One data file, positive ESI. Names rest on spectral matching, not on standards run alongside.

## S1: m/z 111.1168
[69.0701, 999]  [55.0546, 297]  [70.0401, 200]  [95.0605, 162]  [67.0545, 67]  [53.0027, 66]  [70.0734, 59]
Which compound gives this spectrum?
Assigned ions: 69.0701 C5H9+, 67.0545 C5H7+, 55.0546 C4H7+. Ion formula C8H15+; adduct and structure open. RT 3.7 min.

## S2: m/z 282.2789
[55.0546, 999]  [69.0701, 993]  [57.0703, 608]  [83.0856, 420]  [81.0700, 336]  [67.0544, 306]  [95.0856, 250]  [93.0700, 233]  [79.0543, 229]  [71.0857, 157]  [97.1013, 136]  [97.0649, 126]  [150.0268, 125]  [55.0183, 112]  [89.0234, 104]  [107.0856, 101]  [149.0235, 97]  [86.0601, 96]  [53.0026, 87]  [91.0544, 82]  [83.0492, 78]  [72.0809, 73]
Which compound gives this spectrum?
Ion formula C18H36NO+; adduct and structure open. Likely class: Fatty Acyls. RT 3.8 min.

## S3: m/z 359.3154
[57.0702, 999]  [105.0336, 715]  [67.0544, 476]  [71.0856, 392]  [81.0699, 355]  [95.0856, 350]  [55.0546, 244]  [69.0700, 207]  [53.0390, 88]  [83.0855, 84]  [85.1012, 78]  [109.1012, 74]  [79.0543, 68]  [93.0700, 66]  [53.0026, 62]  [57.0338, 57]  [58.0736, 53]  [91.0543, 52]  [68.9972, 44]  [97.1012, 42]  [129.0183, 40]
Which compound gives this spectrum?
Fragments: 67.0544 C5H7+, 57.0702 C4H9+. [M+H]+ of C21H42O4. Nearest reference: MG 18:0; the fit is partial. The spectrum gives chain length, not branching or attachment site. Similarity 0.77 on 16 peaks. RT 3.8 min.

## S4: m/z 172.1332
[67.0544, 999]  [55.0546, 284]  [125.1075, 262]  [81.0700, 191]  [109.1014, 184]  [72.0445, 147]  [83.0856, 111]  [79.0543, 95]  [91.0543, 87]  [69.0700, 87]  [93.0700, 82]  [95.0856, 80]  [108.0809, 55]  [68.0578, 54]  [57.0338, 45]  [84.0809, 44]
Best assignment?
Peaks explained: 81.0700 C6H9+, 67.0544 C5H7+, 55.0546 C4H7+. Ion formula C9H18NO2+; adduct and structure open. RT 3.8 min.
Possible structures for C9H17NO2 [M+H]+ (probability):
  9-oxononanamide, NC(=O)CCCCCCCC=O: 0.12
  gabapentin, NCC1(CC(=O)O)CCCCC1: 0.04
  not listed: 0.84

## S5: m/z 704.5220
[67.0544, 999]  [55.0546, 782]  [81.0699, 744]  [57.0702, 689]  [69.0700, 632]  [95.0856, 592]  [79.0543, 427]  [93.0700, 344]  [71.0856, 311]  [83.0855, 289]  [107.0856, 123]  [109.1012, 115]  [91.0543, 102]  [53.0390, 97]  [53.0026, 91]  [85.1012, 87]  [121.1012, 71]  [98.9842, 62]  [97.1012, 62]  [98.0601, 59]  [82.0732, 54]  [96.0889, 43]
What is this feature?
Main product ions: 95.0856 C7H11+, 81.0699 C6H9+, 69.0700 C5H9+, 67.0544 C5H7+, 57.0702 C4H9+, 55.0546 C4H7+. Ion formula C38H75NO8P+; adduct and structure open. Likely class: Glycerophospholipids. RT 3.8 min.

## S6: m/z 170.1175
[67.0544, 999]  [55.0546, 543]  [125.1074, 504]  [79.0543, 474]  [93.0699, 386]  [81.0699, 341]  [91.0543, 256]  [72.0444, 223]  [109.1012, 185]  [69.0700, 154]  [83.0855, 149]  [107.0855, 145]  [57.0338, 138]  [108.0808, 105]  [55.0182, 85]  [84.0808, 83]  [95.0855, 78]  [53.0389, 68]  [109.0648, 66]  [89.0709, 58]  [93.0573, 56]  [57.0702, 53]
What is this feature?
Ion formula C9H16NO2+; adduct and structure open. RT 3.8 min.
Possible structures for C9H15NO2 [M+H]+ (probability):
  azecane-2,10-dione, O=C1CCCCCCCC(=O)N1: 0.10
  not listed: 0.90

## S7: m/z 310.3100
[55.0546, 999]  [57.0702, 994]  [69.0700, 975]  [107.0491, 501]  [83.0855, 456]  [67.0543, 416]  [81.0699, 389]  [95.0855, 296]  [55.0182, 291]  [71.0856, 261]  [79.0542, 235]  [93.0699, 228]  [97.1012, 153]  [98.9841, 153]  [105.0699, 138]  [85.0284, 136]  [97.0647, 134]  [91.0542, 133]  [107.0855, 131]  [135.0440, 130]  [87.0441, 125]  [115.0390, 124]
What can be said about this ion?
Ion formula C20H40NO+; adduct and structure open. RT 3.8 min.

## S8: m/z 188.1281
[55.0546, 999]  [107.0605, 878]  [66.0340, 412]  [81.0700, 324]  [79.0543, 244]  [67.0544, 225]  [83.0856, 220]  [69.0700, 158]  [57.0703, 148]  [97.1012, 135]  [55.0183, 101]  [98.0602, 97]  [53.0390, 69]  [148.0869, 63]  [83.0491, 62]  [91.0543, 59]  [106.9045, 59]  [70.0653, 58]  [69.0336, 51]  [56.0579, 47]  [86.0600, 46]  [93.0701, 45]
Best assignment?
Ion formula C9H18NO3+; adduct and structure open. RT 3.8 min.

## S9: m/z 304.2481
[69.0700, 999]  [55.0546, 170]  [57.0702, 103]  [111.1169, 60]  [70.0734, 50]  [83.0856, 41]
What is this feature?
Ion formula C16H34NO4+; adduct and structure open. Likely class: Carboxylic acids and derivatives. RT 3.9 min.

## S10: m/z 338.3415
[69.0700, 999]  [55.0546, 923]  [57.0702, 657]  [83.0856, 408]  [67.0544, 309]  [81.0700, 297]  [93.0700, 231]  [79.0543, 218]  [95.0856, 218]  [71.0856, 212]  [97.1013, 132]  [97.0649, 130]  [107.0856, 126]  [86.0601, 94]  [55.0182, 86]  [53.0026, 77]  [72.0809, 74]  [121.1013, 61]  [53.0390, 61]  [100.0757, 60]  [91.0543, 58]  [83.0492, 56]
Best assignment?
Ion formula C22H44NO+; adduct and structure open. Likely class: Fatty Acyls. RT 3.9 min.

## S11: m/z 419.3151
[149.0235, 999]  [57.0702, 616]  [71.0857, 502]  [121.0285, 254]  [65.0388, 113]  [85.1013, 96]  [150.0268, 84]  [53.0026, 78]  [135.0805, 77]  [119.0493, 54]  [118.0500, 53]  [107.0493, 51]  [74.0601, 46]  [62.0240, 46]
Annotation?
Peaks explained: 149.0235 C8H5O3+, 71.0857 C5H11+, 57.0702 C4H9+. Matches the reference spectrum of Diisononyl phthalate. Formula C26H42O4, ion [M+H]+, structure CC(C)CCCCCCOC(=O)c1ccccc1C(=O)OCCCCCCC(C)C. Isomers are not excluded. Belongs to Benzene and substituted derivatives. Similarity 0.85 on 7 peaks. RT 4.0 min.

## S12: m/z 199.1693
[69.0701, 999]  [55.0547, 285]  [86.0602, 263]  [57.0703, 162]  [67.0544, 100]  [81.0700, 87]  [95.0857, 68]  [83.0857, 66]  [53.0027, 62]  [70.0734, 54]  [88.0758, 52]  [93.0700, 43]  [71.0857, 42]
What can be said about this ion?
Ion formula C12H23O2+; adduct and structure open. RT 4.0 min.

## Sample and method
Species: Escherichia coli
MS platform: Exactive (Thermo Scientific)
Title: MetaboLights MTBLS464 - GNPS Untargeted Metabolomics To Ascertain Antibiotic Modes of Action
Repository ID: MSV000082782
